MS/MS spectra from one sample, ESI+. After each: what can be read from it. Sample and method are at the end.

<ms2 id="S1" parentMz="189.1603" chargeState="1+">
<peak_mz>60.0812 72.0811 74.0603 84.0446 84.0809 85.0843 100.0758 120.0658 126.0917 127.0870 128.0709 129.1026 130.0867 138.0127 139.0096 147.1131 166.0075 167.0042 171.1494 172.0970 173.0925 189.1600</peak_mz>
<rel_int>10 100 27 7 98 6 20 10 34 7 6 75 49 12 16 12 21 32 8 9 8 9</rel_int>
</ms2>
Main product ions: 130.0867 C6H12NO2+, 129.1026 C6H13N2O+, 126.0917 C7H12NO+, 84.0809 C5H10N+, 74.0603 C3H8NO+, 72.0811 C4H10N+. The ion is C9H21N2O2+. Estimated probability 0.94. Retention 0.2 min.

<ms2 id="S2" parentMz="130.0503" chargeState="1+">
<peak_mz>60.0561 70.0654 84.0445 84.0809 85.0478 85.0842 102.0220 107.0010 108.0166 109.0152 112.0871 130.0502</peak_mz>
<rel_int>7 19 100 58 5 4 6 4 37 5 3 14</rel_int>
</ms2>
The ion is C5H8NO3+. Class: Carboxylic acids and derivatives. Estimated probability 0.98. Retention 0.3 min.
Possible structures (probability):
0.30 glutamic acid, NC(CCC(=O)O)C(=O)O as [M+H-H2O]+
0.04 Pyroglutamic acid, O=C1CCC(C(=O)O)N1 as [M+H]+
0.04 4-Oxoproline, O=C1CNC(C(=O)O)C1 as [M+H]+
0.62 something else

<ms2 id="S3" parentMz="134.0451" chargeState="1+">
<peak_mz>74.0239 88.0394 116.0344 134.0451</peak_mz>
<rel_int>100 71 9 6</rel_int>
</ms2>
Fragment formulas: 116.0344 C4H6NO3+, 88.0394 C3H6NO2+, 74.0239 C2H4NO2+. The ion is C4H8NO4+. Class: Carboxylic acids and derivatives. Estimated probability 1.00. Retention 0.3 min.

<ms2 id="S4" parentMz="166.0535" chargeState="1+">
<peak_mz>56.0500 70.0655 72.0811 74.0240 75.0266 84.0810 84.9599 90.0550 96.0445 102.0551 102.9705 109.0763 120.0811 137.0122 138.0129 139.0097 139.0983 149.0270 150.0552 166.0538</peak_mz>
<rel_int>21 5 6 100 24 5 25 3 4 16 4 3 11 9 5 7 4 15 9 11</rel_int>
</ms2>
Fragment formulas: 149.0270 C5H9O3S+, 102.0551 C4H8NO2+, 74.0240 C2H4NO2+, 56.0500 C3H6N+. Tentative: Methionine sulfoxide (C5H11NO3S, [M+H]+), S(C)(=O)CCC(N)C(=O)O, or a close isomer. (Carboxylic acids and derivatives). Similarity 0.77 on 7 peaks. Retention 0.3 min.

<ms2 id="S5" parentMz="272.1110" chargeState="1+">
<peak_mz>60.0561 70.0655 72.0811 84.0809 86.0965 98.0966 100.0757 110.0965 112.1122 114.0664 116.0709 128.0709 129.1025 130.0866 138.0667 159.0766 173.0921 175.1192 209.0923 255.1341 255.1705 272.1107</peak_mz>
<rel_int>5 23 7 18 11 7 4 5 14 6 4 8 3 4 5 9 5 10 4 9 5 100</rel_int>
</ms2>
The ion is C10H19NNaO6+. Another ion of the same compound would help confirm this. Estimated probability 0.92. Retention 0.4 min.

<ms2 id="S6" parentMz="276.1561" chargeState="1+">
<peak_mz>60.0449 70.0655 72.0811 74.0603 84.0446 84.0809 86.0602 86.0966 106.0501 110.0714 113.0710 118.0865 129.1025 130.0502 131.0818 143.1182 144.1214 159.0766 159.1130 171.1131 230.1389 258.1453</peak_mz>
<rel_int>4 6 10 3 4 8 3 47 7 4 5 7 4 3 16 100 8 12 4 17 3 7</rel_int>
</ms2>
Fragments: 143.1182 C7H15N2O+, 86.0966 C5H12N+. C11H22N3O5+; most likely C11H21N3O5 as [M+H]+. No structure assigned. Class: Polypeptides. Estimated probability 0.98. Retention 0.4 min.
Possible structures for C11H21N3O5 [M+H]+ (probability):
0.15 Gly-Leu-Ser, CC(C)CC(NC(=O)CN)C(=O)NC(CO)C(=O)O
0.85 something else

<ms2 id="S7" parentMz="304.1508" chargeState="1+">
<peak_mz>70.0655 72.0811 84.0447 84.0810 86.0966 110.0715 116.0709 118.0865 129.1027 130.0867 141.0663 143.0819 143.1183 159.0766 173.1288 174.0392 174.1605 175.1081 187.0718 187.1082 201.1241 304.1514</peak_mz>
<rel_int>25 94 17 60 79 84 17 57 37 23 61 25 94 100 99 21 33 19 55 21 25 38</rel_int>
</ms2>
Peaks explained: 173.1288 C8H17N2O2+, 159.0766 C6H11N2O3+. C12H22N3O6+; most likely C12H21N3O6 as [M+H]+. No structure assigned. Estimated probability 0.94. Retention 0.4 min.

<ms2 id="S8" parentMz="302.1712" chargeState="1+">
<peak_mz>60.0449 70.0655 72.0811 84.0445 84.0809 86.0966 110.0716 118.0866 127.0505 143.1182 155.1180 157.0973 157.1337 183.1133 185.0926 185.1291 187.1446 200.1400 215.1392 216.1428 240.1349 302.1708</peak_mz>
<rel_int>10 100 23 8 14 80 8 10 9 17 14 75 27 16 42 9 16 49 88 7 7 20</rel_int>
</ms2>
Fragment formulas: 215.1392 C10H19N2O3+, 70.0655 C4H8N+. C13H24N3O5+; most likely C13H23N3O5 as [M+H]+. No structure assigned. Estimated probability 0.98. Retention 0.5 min.
Possible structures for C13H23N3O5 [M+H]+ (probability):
0.09 Ser-Pro-Val, CC(C)C(NC(=O)C1CCCN1C(=O)C(N)CO)C(=O)O
0.05 Pro-Ser-Val, CC(C)C(NC(=O)C(CO)NC(=O)C1CCCN1)C(=O)O
0.86 something else

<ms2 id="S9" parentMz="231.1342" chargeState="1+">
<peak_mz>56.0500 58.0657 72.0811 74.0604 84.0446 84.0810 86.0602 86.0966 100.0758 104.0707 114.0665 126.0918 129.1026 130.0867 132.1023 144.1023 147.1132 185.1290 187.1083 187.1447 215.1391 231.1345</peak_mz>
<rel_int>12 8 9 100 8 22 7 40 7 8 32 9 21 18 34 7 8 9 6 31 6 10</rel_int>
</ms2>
Fragments: 187.1447 C9H19N2O2+, 132.1023 C6H14NO2+, 129.1026 C6H13N2O+, 86.0966 C5H12N+, 84.0810 C5H10N+, 74.0604 C3H8NO+. The ion is C10H19N2O4+. Class: Carboxylic acids and derivatives. Estimated probability 0.99. Retention 0.5 min.

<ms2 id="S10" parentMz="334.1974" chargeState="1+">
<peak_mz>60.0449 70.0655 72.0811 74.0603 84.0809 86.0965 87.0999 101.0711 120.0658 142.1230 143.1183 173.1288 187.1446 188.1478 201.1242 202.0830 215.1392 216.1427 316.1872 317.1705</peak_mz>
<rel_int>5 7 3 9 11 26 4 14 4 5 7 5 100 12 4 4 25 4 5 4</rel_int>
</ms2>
Peaks explained: 215.1392 C10H19N2O3+, 187.1446 C9H19N2O2+, 101.0711 C4H9N2O+, 86.0965 C5H12N+, 84.0809 C5H10N+, 74.0603 C3H8NO+. C14H28N3O6+; most likely C14H27N3O6 as [M+H]+. No structure assigned. Class: Polypeptides. Estimated probability 0.97. Retention 0.5 min.
Possible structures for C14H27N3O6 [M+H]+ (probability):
0.19 Thr-Leu-Thr, CC(C)CC(NC(=O)C(N)C(C)O)C(=O)NC(C(=O)O)C(C)O
0.11 Thr-Ile-Thr, CCC(C)C(NC(=O)C(N)C(C)O)C(=O)NC(C(=O)O)C(C)O
0.70 something else

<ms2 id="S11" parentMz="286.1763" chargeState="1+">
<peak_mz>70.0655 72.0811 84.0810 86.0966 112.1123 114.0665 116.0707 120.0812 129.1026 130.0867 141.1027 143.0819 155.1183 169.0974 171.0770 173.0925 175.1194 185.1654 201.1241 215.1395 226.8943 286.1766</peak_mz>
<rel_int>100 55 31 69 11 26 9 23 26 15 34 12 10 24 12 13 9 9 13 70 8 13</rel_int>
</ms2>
Fragment formulas: 215.1395 C10H19N2O3+, 86.0966 C5H12N+, 70.0655 C4H8N+. C13H24N3O4+; most likely C13H23N3O4 as [M+H]+. No structure assigned. Class: Carboxylic acids and derivatives. Estimated probability 0.94. Retention 0.5 min.
Possible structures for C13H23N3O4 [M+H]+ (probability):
0.30 Ala-Val-Pro, CC(N)C(=O)NC(C(=O)N1CCCC1C(=O)O)C(C)C
0.70 something else

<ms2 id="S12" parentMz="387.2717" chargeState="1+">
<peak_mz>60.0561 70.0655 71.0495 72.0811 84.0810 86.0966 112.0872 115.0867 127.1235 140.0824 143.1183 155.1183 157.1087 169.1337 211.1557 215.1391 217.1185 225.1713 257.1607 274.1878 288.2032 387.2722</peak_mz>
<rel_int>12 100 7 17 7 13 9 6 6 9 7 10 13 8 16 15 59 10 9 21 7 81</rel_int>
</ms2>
C17H35N6O4+; most likely C17H34N6O4 as [M+H]+. No structure assigned. Estimated probability 0.97. Retention 0.6 min.

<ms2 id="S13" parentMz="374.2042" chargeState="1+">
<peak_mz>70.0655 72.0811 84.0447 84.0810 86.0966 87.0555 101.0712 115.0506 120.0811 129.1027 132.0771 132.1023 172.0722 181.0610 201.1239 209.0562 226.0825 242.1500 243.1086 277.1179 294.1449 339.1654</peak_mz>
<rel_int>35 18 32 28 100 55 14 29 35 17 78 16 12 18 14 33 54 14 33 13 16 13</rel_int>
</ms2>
Main product ions: 132.0771 C4H10N3O2+, 86.0966 C5H12N+. C15H28N5O6+; most likely C15H27N5O6 as [M+H]+. No structure assigned. Class: Polypeptides. Estimated probability 0.97. Retention 0.6 min.
Possible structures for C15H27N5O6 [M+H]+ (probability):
0.09 Asn-Gln-Ile, CCC(C)C(NC(=O)C(CCC(N)=O)NC(=O)C(N)CC(N)=O)C(=O)O
0.07 Asn-Gln-Leu, CC(C)CC(NC(=O)C(CCC(N)=O)NC(=O)C(N)CC(N)=O)C(=O)O
0.84 something else

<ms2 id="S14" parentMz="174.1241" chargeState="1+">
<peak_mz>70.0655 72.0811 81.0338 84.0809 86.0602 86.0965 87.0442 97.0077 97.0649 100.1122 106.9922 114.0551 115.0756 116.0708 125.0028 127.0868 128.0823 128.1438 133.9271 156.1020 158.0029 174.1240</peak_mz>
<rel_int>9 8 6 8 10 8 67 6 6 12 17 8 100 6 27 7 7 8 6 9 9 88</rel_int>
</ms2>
Assigned ions: 115.0756 C6H11O2+, 87.0442 C4H7O2+. C7H16N3O2+; most likely C7H15N3O2 as [M+H]+. No structure assigned. Estimated probability 0.91. Retention 0.6 min.

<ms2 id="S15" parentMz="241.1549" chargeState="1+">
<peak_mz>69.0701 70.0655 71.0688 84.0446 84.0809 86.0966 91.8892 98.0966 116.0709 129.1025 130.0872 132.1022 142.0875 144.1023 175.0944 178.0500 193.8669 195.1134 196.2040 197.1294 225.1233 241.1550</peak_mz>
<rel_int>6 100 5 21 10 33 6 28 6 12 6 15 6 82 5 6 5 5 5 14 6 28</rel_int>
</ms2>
Main product ions: 144.1023 C7H14NO2+, 70.0655 C4H8N+. C12H21N2O3+; most likely C12H20N2O3 as [M+H]+. No structure assigned. Class: Carboxylic acids and derivatives. Estimated probability 0.95. Retention 0.7 min.
Possible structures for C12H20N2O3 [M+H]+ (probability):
0.45 O=C(NC1(C(=O)O)CCCCC1)C1CCCN1
0.16 1-(pyrrolidine-2-carbonyl)azepane-2-carboxylic acid, O=C(O)C1CCCCCN1C(=O)C1CCCN1
0.39 something else

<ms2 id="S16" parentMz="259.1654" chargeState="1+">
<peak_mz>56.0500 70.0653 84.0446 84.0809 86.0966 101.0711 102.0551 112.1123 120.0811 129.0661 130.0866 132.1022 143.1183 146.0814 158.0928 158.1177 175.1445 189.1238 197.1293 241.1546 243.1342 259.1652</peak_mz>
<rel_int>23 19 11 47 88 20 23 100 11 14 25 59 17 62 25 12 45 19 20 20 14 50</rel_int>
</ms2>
Main product ions: 146.0814 C6H12NO3+, 112.1123 C7H14N+, 86.0966 C5H12N+. C12H23N2O4+; most likely C12H22N2O4 as [M+H]+. No structure assigned. Class: Carboxylic acids and derivatives. Estimated probability 0.94. Retention 0.8 min.

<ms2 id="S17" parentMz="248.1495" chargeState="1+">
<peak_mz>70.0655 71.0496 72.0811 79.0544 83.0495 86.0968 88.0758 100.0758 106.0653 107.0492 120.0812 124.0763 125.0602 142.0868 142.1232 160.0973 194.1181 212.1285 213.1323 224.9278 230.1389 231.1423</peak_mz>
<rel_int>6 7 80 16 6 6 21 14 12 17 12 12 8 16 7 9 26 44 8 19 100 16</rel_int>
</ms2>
Peaks explained: 230.1389 C11H20NO4+, 212.1285 C11H18NO3+, 72.0811 C4H10N+. C11H22NO5+; most likely C11H21NO5 as [M+H]+. No structure assigned. Estimated probability 0.97. Retention 0.9 min.

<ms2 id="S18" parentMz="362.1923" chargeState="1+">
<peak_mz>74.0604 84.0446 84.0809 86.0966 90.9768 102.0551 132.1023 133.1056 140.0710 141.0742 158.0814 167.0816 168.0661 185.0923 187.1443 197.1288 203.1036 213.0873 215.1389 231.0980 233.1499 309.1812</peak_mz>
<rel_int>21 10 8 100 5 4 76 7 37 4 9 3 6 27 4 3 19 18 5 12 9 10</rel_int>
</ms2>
Fragment formulas: 140.0710 C7H10NO2+, 132.1023 C6H14NO2+, 86.0966 C5H12N+. C15H28N3O7+; most likely C15H27N3O7 as [M+H]+. No structure assigned. Estimated probability 0.98. Retention 1.0 min.
Possible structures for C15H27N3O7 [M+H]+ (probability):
0.07 Glu-Thr-Leu, CC(C)CC(NC(=O)C(NC(=O)C(N)CCC(=O)O)C(C)O)C(=O)O
0.04 Glu-Thr-Ile, CCC(C)C(NC(=O)C(NC(=O)C(N)CCC(=O)O)C(C)O)C(=O)O
0.89 something else

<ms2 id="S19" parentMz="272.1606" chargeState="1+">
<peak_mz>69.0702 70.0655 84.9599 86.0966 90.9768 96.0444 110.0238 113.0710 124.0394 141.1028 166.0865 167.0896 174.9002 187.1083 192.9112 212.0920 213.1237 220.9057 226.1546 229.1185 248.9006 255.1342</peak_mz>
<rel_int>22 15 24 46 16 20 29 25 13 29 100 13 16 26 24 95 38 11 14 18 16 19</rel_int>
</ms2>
Peaks explained: 213.1237 C10H17N2O3+, 212.0920 C10H14NO4+, 166.0865 C9H12NO2+, 86.0966 C5H12N+. C12H22N3O4+; most likely C12H21N3O4 as [M+H]+. No structure assigned. Class: Carboxylic acids and derivatives. Estimated probability 0.85. Retention 1.3 min.

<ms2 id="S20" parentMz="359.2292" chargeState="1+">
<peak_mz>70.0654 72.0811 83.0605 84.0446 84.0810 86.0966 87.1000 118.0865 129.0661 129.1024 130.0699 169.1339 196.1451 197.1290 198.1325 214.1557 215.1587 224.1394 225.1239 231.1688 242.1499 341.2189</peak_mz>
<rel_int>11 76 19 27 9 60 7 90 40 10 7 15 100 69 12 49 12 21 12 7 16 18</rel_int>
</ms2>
Peaks explained: 197.1290 C10H17N2O2+, 196.1451 C10H18N3O+, 118.0865 C5H12NO2+, 72.0811 C4H10N+. C16H31N4O5+; most likely C16H30N4O5 as [M+H]+. No structure assigned. Estimated probability 0.97. Retention 1.6 min.
Possible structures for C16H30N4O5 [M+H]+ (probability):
0.12 Gln-Leu-Val, CC(C)CC(NC(=O)C(N)CCC(N)=O)C(=O)NC(C(=O)O)C(C)C
0.08 Gln-Ile-Val, CCC(C)C(NC(=O)C(N)CCC(N)=O)C(=O)NC(C(=O)O)C(C)C
0.80 something else

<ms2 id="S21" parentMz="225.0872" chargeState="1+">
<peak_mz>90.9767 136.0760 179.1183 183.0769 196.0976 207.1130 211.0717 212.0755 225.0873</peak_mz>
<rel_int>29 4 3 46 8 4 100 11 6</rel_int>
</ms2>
Assigned ions: 211.0717 C9H11N2O4+, 183.0769 C8H11N2O3+. C10H13N2O4+; most likely C10H12N2O4 as [M+H]+. No structure assigned. Estimated probability 0.95. Retention 2.2 min.

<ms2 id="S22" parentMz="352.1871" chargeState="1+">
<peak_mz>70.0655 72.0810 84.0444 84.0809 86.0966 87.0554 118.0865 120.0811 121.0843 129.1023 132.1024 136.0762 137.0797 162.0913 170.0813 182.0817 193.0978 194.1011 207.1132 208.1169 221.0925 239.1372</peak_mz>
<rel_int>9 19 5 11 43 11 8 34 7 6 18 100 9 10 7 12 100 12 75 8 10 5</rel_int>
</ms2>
Peaks explained: 207.1132 C11H15N2O2+, 193.0978 C10H13N2O2+, 136.0762 C8H10NO+, 86.0966 C5H12N+. C17H26N3O5+; most likely C17H25N3O5 as [M+H]+. No structure assigned. Estimated probability 0.97. Retention 2.4 min.

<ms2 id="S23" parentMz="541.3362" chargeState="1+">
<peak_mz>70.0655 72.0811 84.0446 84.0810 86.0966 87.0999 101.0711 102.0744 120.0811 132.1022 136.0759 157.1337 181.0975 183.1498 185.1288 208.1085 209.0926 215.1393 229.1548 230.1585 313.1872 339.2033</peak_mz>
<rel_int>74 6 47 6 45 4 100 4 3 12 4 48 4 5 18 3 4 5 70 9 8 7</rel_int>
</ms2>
Peaks explained: 101.0711 C4H9N2O+, 70.0655 C4H8N+. C25H45N6O7+; most likely C25H44N6O7 as [M+H]+. No structure assigned. Estimated probability 0.95. Retention 2.6 min.

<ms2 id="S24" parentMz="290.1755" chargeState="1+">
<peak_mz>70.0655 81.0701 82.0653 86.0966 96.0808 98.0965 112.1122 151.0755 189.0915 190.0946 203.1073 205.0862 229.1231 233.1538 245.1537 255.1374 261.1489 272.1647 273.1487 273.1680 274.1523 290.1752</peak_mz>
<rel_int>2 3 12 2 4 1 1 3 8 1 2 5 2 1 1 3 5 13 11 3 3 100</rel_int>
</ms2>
Fragment formulas: 273.1487 C17H21O3+, 272.1647 C17H22NO2+, 189.0915 C12H13O2+, 82.0653 C5H8N+. Level 3: C17H23NO3 | [M+H]+ | c12cc(OC)c(OC)cc1C(=O)C(CC1CCNCC1)C2 or isomer. (Indanes). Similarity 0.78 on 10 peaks. Retention 2.6 min.

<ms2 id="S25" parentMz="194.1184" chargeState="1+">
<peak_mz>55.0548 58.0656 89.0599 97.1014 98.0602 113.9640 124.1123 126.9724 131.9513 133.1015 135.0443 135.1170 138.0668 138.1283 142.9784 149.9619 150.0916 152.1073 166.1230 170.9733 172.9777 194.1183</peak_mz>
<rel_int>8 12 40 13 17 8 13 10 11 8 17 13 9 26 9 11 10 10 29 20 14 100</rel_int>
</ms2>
Fragment formulas: 166.1230 C10H16NO+, 138.1283 C9H16N+, 135.0443 C8H7O2+, 98.0602 C5H8NO+. The ion is C11H16NO2+. Estimated probability 0.92. Retention 2.7 min.
